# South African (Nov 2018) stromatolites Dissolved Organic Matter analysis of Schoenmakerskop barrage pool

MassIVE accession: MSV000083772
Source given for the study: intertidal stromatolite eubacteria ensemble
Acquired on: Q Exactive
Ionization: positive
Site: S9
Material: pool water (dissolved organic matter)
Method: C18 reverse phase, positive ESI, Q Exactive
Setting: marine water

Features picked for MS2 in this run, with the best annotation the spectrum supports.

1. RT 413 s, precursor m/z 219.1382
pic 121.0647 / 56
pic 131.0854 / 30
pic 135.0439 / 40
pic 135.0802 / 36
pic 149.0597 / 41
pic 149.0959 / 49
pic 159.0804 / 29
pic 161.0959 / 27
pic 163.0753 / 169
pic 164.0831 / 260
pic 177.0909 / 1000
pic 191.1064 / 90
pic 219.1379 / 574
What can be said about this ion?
The ion is C14H19O2+.
Peaks: 121.0647 C8H9O+ (loss of C6H10O); 135.0439 C8H7O2+ (loss of C6H12); 149.0597 C9H9O2+ (loss of C5H10); 149.0959 C10H13O+ (loss of C4H6O); 163.0753 C10H11O2+ (loss of C4H8); 164.0831 C10H12O2+•; 177.0909 C11H13O2+ (loss of C3H6); 191.1064 C12H15O2+ (loss of C2H4); 219.1379 C14H19O2+ (precursor)

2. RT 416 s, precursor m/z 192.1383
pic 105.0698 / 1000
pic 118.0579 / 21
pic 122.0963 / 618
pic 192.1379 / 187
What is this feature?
Ion C12H18NO+, likely [M+H]+ of C12H17NO; structure open.
Ranked candidates for C12H17NO [M+H]+: N-Phenethylisobutyramide, CC(C)C(=O)NCCc1ccccc1 0.30; C4 0 N-Acyl 2-phenylethylamine, CCCC(=O)NCCc1ccccc1 0.17; other 0.53
Peaks: 105.0698 C8H9+ (loss of C4H9NO); 122.0963 C8H12N+ (loss of C4H6O); 192.1379 C12H18NO+ (precursor)

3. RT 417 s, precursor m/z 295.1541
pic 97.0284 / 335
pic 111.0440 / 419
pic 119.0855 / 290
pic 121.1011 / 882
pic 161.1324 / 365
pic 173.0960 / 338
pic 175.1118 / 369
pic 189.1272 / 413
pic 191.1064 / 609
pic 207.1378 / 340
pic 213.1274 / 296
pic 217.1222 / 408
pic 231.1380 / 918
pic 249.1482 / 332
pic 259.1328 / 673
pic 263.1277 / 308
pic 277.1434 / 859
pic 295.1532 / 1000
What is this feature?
Ion C16H23O5+, likely [M+H]+ of C16H22O5; structure open.
Peaks: 97.0284 C5H5O2+ (loss of C11H18O3); 111.0440 C6H7O2+ (loss of C10H16O3); 119.0855 C9H11+ (loss of C7H12O5); 121.1011 C9H13+ (loss of C7H10O5); 161.1324 C12H17+ (loss of C4H6O5); 173.0960 C12H13O+ (loss of C4H10O4); 175.1118 C12H15O+ (loss of C4H8O4); 189.1272 C13H17O+ (loss of C3H6O4); 191.1064 C12H15O2+ (loss of C4H8O3); 207.1378 C13H19O2+ (loss of C3H4O3); 213.1274 C15H17O+ (loss of CH6O4); 217.1222 C14H17O2+ (loss of C2H6O3); 231.1380 C15H19O2+ (loss of CH2O2 + H2O); 249.1482 C15H21O3+ (loss of CH2O2); 259.1328 C16H19O3+ (loss of 2 H2O); 263.1277 C15H19O4+ (loss of CH4O); 277.1434 C16H21O4+ (loss of H2O); 295.1532 C16H23O5+ (precursor)

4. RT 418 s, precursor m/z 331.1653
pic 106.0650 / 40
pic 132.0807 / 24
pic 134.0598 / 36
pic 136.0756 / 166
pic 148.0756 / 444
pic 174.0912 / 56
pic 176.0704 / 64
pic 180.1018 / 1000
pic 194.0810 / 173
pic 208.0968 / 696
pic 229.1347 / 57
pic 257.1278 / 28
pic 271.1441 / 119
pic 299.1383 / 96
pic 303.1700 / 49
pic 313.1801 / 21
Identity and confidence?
The ion is C18H23N2O4+.
Peaks: 136.0756 C8H10NO+ (loss of C10H13NO3); 148.0756 C9H10NO+ (loss of C9H13NO3); 174.0912 C11H12NO+ (loss of C7H11NO3); 176.0704 C10H10NO2+ (loss of C8H13NO2); 180.1018 C10H14NO2+ (loss of C8H9NO2); 194.0810 C10H12NO3+ (loss of C8H11NO); 208.0968 C11H14NO3+ (loss of C7H9NO); 271.1441 C16H19N2O2+ (loss of C2H4O2); 299.1383 C17H19N2O3+ (loss of CH4O); 303.1700 C17H23N2O3+ (loss of CO)

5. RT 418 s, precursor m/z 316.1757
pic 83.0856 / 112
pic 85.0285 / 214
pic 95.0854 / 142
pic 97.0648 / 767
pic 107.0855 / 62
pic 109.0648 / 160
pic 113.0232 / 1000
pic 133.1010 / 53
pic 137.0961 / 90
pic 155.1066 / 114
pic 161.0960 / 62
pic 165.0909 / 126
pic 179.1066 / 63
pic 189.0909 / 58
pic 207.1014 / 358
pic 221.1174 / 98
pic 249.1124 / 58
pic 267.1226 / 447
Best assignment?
The ion is C15H26NO6+.
Peaks: 83.0856 C6H11+; 85.0285 C4H5O2+; 95.0854 C7H11+; 97.0648 C6H9O+; 107.0855 C8H11+; 109.0648 C7H9O+; 113.0232 C5H5O3+; 133.1010 C10H13+ (loss of C5H13NO6); 137.0961 C9H13O+ (loss of C6H13NO5); 155.1066 C9H15O2+ (loss of C6H11NO4); 161.0960 C11H13O+ (loss of C4H13NO5); 165.0909 C10H13O2+ (loss of C5H13NO4); 179.1066 C11H15O2+ (loss of C4H11NO4); 189.0909 C12H13O2+ (loss of C3H13NO4); 207.1014 C12H15O3+ (loss of C3H11NO3); 221.1174 C13H17O3+ (loss of C2H9NO3); 249.1124 C14H17O4+ (loss of CH9NO2); 267.1226 C14H19O5+ (loss of CH7NO)

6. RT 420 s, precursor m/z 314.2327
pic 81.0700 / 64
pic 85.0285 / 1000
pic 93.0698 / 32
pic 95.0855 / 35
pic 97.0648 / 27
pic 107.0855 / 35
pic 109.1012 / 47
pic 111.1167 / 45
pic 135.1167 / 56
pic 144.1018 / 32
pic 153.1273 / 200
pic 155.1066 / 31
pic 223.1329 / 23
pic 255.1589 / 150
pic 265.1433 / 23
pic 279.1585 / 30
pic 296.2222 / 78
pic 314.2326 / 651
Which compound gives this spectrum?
Lipid: CAR 10:1 (C17H31NO4, [M+H]+).
Peaks: 81.0700 C6H9+; 85.0285 C4H5O2+; 109.1012 C8H13+; 111.1167 C8H15+; 135.1167 C10H15+ (loss of C7H17NO4); 153.1273 C10H17O+ (loss of C7H15NO3); 255.1589 C14H23O4+ (loss of C3H9N); 296.2222 C17H30NO3+ (loss of H2O); 314.2326 C17H32NO4+ (precursor)

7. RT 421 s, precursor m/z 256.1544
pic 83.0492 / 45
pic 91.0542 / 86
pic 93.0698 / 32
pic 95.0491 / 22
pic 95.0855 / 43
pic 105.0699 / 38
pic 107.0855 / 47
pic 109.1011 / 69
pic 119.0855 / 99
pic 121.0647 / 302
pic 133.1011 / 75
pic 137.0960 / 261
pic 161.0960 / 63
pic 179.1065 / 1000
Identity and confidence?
The ion is C13H22NO4+.
Peaks: 83.0492 C5H7O+ (loss of C8H15NO3); 91.0542 C7H7+ (loss of C6H15NO4); 95.0855 C7H11+ (loss of C6H11NO4); 107.0855 C8H11+ (loss of C5H11NO4); 109.1011 C8H13+ (loss of C5H9NO4); 119.0855 C9H11+ (loss of C4H11NO4); 121.0647 C8H9O+ (loss of C5H13NO3); 133.1011 C10H13+ (loss of C3H9NO4); 137.0960 C9H13O+ (loss of C4H9NO3); 161.0960 C11H13O+ (loss of C2H9NO3); 179.1065 C11H15O2+ (loss of C2H7NO2)

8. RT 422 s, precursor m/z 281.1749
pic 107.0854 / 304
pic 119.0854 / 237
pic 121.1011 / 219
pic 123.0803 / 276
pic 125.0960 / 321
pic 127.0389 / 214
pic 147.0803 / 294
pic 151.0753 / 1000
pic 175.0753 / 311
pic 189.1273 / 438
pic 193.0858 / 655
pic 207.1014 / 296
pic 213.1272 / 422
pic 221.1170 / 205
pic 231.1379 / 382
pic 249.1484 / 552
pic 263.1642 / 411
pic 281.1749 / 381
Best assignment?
Ion C16H25O4+, likely [M+H]+ of C16H24O4; structure open.
Peaks: 107.0854 C8H11+ (loss of C8H14O4); 119.0854 C9H11+ (loss of C7H14O4); 121.1011 C9H13+ (loss of C7H12O4); 123.0803 C8H11O+ (loss of C8H14O3); 125.0960 C8H13O+ (loss of C8H12O3); 127.0389 C6H7O3+ (loss of C10H18O); 147.0803 C10H11O+ (loss of C6H14O3); 151.0753 C9H11O2+ (loss of C7H14O2); 189.1273 C13H17O+ (loss of C3H8O3); 193.0858 C11H13O3+ (loss of C5H12O); 207.1014 C12H15O3+ (loss of C4H10O); 213.1272 C15H17O+ (loss of CH8O3); 221.1170 C13H17O3+ (loss of C3H8O); 231.1379 C15H19O2+ (loss of CH6O2); 249.1484 C15H21O3+ (loss of CH4O); 263.1642 C16H23O3+ (loss of H2O); 281.1749 C16H25O4+ (precursor)

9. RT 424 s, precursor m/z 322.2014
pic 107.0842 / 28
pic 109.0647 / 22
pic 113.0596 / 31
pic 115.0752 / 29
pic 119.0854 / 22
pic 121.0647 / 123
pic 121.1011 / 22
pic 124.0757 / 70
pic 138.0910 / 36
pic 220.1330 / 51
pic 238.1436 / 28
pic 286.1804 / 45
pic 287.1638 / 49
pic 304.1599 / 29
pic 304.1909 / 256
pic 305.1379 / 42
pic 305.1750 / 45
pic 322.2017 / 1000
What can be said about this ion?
The ion is C18H28NO4+.
Peaks: 109.0647 C7H9O+; 113.0596 C6H9O2+; 115.0752 C6H11O2+; 119.0854 C9H11+; 121.0647 C8H9O+; 121.1011 C9H13+; 124.0757 C7H10NO+ (loss of C11H18O3); 138.0910 C8H12NO+ (loss of C10H16O3); 220.1330 C13H18NO2+ (loss of C5H10O2); 238.1436 C13H20NO3+ (loss of C5H8O); 286.1804 C18H24NO2+ (loss of 2 H2O); 287.1638 C18H23O3+ (loss of H2O + NH3); 304.1909 C18H26NO3+ (loss of H2O); 305.1750 C18H25O4+ (loss of NH3); 322.2017 C18H28NO4+ (precursor)

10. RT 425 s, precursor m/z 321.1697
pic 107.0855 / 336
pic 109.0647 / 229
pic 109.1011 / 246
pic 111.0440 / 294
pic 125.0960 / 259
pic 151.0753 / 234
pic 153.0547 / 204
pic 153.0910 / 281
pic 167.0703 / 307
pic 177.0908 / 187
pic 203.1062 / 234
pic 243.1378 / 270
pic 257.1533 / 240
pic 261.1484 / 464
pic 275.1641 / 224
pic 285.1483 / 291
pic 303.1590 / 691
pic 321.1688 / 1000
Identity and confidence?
The ion is C18H25O5+.
Peaks: 107.0855 C8H11+; 109.0647 C7H9O+; 109.1011 C8H13+; 111.0440 C6H7O2+; 125.0960 C8H13O+ (loss of C10H12O4); 151.0753 C9H11O2+ (loss of C9H14O3); 153.0547 C8H9O3+ (loss of C10H16O2); 153.0910 C9H13O2+ (loss of C9H12O3); 167.0703 C9H11O3+ (loss of C9H14O2); 177.0908 C11H13O2+ (loss of C7H12O3); 203.1062 C13H15O2+ (loss of C5H10O3); 243.1378 C16H19O2+ (loss of C2H6O3); 257.1533 C17H21O2+ (loss of CH2O2 + H2O); 261.1484 C16H21O3+ (loss of C2H4O2); 275.1641 C17H23O3+ (loss of CH2O2); 285.1483 C18H21O3+ (loss of 2 H2O); 303.1590 C18H23O4+ (loss of H2O); 321.1688 C18H25O5+ (precursor)

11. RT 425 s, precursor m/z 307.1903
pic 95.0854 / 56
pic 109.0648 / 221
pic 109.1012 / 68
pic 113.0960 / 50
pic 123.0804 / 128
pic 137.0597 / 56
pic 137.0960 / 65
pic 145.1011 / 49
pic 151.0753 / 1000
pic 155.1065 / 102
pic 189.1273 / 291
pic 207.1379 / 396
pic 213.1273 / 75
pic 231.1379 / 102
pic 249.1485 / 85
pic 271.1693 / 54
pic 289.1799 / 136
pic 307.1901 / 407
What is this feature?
The ion is C18H27O4+.
Peaks: 95.0854 C7H11+; 109.0648 C7H9O+ (loss of C11H18O3); 109.1012 C8H13+ (loss of C10H14O4); 113.0960 C7H13O+ (loss of C11H14O3); 123.0804 C8H11O+ (loss of C10H16O3); 137.0597 C8H9O2+ (loss of C10H18O2); 137.0960 C9H13O+ (loss of C9H14O3); 145.1011 C11H13+ (loss of C7H14O4); 151.0753 C9H11O2+ (loss of C9H16O2); 155.1065 C9H15O2+ (loss of C9H12O2); 189.1273 C13H17O+ (loss of C5H10O3); 207.1379 C13H19O2+ (loss of C5H8O2); 213.1273 C15H17O+ (loss of C3H10O3); 231.1379 C15H19O2+ (loss of C3H8O2); 249.1485 C15H21O3+ (loss of C3H6O); 271.1693 C18H23O2+ (loss of 2 H2O); 289.1799 C18H25O3+ (loss of H2O); 307.1901 C18H27O4+ (precursor)

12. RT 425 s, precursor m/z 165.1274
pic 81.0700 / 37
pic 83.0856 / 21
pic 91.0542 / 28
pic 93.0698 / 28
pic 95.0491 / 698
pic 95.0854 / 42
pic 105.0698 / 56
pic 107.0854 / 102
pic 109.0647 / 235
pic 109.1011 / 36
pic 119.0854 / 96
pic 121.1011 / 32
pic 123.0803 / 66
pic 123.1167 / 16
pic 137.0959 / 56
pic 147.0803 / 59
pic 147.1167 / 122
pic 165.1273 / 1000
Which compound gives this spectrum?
The ion is C11H17O+.
Peaks: 81.0700 C6H9+ (loss of C5H8O); 95.0491 C6H7O+ (loss of C5H10); 95.0854 C7H11+ (loss of C4H6O); 105.0698 C8H9+ (loss of C3H8O); 107.0854 C8H11+ (loss of C3H6O); 109.0647 C7H9O+ (loss of C4H8); 109.1011 C8H13+ (loss of C3H4O); 119.0854 C9H11+ (loss of C2H6O); 121.1011 C9H13+ (loss of C2H4O); 123.0803 C8H11O+ (loss of C3H6); 137.0959 C9H13O+ (loss of C2H4); 147.1167 C11H15+ (loss of H2O); 165.1273 C11H17O+ (precursor)
